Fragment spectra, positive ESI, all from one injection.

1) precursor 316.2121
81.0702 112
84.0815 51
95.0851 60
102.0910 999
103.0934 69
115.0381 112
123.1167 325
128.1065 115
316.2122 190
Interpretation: Likely formula C16H29NO5 ([M+H]+, ion C16H30NO5+). Elutes at 2.3 min.
Ranked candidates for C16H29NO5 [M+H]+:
- COC(=O)CCC(=O)OCCN1C(C)(C)CC(O)CC1(C)C (0.11)
- CC1(C)CC(OC(=O)CCCC(=O)O)CC(C)(C)N1CCO (in silico) (0.03)
- COC(=O)CCC(=O)OC1CC(C)(C)N(CCO)C(C)(C)C1 (in silico) (0.03)
- other (0.83)
Peaks:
- 316.2122 = C16H30NO5+ (precursor)
- 128.1065 = C7H14NO+
- 123.1167 = C9H15+
- 115.0381 = C5H7O3+
- 102.0910 = C5H12NO+
- 95.0851 = C7H11+
- 84.0815 = C5H10N+
- 81.0702 = C6H9+

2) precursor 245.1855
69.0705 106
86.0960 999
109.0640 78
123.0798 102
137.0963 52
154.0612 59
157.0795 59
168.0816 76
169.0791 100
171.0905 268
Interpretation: Likely formula C12H24N2O3 ([M+H]+, ion C12H25N2O3+). Elutes at 2.3 min.
Ranked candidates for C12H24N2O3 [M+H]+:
- Leucylleucine, CC(C)CC(N)C(=O)NC(CC(C)C)C(=O)O (0.21)
- H-Leu-Ile-OH, CCC(C)C(NC(=O)C(N)CC(C)C)C(=O)O (0.05)
- H-Ile-Leu-OH, CCC(C)C(N)C(=O)NC(CC(C)C)C(=O)O (0.04)
- other (0.70)
Peaks:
- 137.0963 = C9H13O+
- 123.0798 = C8H11O+
- 109.0640 = C7H9O+
- 86.0960 = C5H12N+
- 69.0705 = C5H9+

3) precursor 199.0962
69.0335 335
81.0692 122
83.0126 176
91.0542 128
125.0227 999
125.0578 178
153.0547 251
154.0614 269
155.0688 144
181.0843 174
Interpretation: Likely formula C10H14O4 ([M+H]+, ion C10H15O4+). Elutes at 2.4 min.
Ranked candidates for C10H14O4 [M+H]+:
- Germicidin M, Cc1c(O)cc(C(C)C(C)O)oc1=O (0.21)
- other (0.79)
Peaks:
- 154.0614 = C8H10O3+•
- 153.0547 = C8H9O3+ (C2H6O lost)
- 125.0227 = C6H5O3+ (C4H10O lost)
- 91.0542 = C7H7+
- 83.0126 = C4H3O2+
- 81.0692 = C6H9+
- 69.0335 = C4H5O+

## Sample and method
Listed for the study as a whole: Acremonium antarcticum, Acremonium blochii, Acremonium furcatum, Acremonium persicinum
Acquired on: impact HD
Preparation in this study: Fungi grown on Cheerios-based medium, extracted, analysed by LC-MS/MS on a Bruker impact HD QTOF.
Medium: Cheerios-based medium
Method: LC-MS/MS, Bruker impact HD
Study: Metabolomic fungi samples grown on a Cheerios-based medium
